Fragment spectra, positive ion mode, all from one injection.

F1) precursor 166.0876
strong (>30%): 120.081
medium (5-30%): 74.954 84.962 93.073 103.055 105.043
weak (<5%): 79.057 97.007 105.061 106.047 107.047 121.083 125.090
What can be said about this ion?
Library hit: Phenylalanine; C9H11NO2; [M+H]+; NC(Cc1ccccc1)C(=O)O. Regioisomers cannot be ruled out by MS2. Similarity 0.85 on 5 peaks. RT = 0.6 min.
Peak formulas, by exact mass: 120.081: C8H10N+ (CH2O2 lost) | 103.055: C8H7+ (CH5NO2 lost)

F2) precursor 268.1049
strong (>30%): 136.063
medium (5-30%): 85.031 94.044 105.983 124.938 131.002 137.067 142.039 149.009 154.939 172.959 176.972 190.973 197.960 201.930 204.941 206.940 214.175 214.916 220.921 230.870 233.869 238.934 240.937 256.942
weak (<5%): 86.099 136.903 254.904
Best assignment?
Likely formula C10H13N5O4 ([M+H]+, ion C10H14N5O4+). RT = 0.6 min.
Peak formulas, by exact mass: 136.063: C5H6N5+
Ranked candidates for C10H13N5O4 [M+H]+: Adenosine, Nc1ncnc2c1ncn2C1OC(CO)C(O)C1O 17% | 2-(hydroxymethyl)-5-(2-imino-1H-purin-9-yl)oxolane-3,4-diol, N=c1nc2c(c[nH]1)ncn2C1OC(CO)C(O)C1O 3% | other 80%

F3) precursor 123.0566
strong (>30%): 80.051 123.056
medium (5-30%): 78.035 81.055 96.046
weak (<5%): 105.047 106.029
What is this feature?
C6H6N2O, seen as [M+H]+; assigned to Nicotinamide, NC(=O)c1cccnc1. RT = 1.0 min.
Peak formulas, by exact mass: 123.056: precursor | 106.029: C6H4NO+ (NH3 lost) | 96.046: C5H6NO+ (HCN lost) | 80.051: C5H6N+ (HNCO lost) | 78.035: C5H4N+ (CH3NO lost)
Ranked candidates for C6H6N2O [M+H]+: Nicotinamide, NC(=O)c1cccnc1 91% | other 9%

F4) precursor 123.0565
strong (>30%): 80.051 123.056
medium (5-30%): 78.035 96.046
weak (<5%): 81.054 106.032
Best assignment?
C6H6N2O, seen as [M+H]+; assigned to Nicotinamide, NC(=O)c1cccnc1. RT = 1.6 min.
Peak formulas, by exact mass: 123.056: precursor | 96.046: C5H6NO+ (HCN lost) | 80.051: C5H6N+ (HNCO lost) | 78.035: C5H4N+ (CH3NO lost)
Ranked candidates for C6H6N2O [M+H]+: Nicotinamide, NC(=O)c1cccnc1 90% | other 10%

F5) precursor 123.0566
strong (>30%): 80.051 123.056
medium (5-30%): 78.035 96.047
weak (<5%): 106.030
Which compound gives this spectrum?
C6H6N2O, seen as [M+H]+; assigned to Nicotinamide, NC(=O)c1cccnc1. RT = 1.6 min.
Peak formulas, by exact mass: 123.056: precursor | 106.030: C6H4NO+ (NH3 lost) | 80.051: C5H6N+ (HNCO lost) | 78.035: C5H4N+ (CH3NO lost)
Ranked candidates for C6H6N2O [M+H]+: Nicotinamide, NC(=O)c1cccnc1 90% | other 10%

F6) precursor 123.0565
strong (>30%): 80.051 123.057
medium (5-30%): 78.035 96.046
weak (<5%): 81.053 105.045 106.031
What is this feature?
C6H6N2O, seen as [M+H]+; assigned to Nicotinamide, NC(=O)c1cccnc1. Class: Pyridines and derivatives. RT = 2.0 min.
Peak formulas, by exact mass: 123.057: precursor | 80.051: C5H6N+ (HNCO lost) | 78.035: C5H4N+ (CH3NO lost)
Ranked candidates for C6H6N2O [M+H]+: Nicotinamide, NC(=O)c1cccnc1 91% | other 9%

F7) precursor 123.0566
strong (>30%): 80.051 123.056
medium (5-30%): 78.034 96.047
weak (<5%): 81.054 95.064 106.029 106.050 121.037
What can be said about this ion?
C6H6N2O, seen as [M+H]+; assigned to Nicotinamide, NC(=O)c1cccnc1. RT = 2.0 min.
Peak formulas, by exact mass: 123.056: precursor | 80.051: C5H6N+ (HNCO lost) | 78.034: C5H4N+ (CH3NO lost)
Ranked candidates for C6H6N2O [M+H]+: Nicotinamide, NC(=O)c1cccnc1 90% | other 10%

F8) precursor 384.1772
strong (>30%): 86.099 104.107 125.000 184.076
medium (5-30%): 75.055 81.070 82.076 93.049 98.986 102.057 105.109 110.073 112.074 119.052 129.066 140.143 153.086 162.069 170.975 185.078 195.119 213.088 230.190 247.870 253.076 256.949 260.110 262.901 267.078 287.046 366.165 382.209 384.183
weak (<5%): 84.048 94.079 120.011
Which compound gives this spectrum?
The ion is C15H31NO8P+. Class: Glycerophospholipids. RT = 2.2 min.
Peak formulas, by exact mass: 384.183: precursor | 366.165: C15H29NO7P+ (H2O lost) | 267.078: C13H16O4P+ | 213.088: C7H18O5P+ | 184.076: C12H10NO+ | 140.143: C9H18N+ | 125.000: C2H6O4P+ | 112.074: C6H10NO+ | 104.107: C5H14NO+ | 81.070: C6H9+

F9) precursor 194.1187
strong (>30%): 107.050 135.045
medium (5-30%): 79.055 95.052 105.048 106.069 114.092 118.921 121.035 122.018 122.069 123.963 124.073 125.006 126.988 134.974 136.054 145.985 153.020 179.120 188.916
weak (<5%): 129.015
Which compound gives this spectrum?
The ion is C11H16NO2+. RT = 2.2 min.
Peak formulas, by exact mass: 135.045: C8H7O2+ (C3H9N lost) | 114.092: C6H12NO+ (C5H4O lost) | 107.050: C7H7O+ (C4H9NO lost) | 79.055: C6H7+

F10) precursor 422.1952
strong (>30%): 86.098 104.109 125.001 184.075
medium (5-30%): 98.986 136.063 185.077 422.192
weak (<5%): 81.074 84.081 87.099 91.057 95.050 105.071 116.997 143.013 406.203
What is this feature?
Unassigned. RT = 2.4 min

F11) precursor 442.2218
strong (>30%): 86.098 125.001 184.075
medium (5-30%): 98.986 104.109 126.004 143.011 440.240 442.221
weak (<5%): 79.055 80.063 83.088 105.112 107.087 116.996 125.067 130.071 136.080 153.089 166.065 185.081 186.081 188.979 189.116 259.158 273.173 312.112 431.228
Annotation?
Likely formula C18H36NO9P ([M+H]+, ion C18H37NO9P+). RT = 2.5 min.
Peak formulas, by exact mass: 442.221: precursor | 143.011: C2H8O5P+ | 125.001: C2H6O4P+ | 86.098: C5H12N+

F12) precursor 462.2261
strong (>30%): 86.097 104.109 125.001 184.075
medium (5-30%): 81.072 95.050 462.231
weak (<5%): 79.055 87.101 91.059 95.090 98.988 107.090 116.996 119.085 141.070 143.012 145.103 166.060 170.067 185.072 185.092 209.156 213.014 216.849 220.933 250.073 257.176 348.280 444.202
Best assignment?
The ion is C19H38NNaO8P+. Another ion of the same compound would help confirm this. RT = 2.5 min.
Peak formulas, by exact mass: 184.075: C12H10NO+ | 104.109: C5H14NO+ | 95.050: C6H7O+ | 86.097: C5H12N+ | 81.072: C6H9+

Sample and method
Organisms in the study include: Mus musculus, Trypanosoma cruzi
Mass spectrometer: maXis
Study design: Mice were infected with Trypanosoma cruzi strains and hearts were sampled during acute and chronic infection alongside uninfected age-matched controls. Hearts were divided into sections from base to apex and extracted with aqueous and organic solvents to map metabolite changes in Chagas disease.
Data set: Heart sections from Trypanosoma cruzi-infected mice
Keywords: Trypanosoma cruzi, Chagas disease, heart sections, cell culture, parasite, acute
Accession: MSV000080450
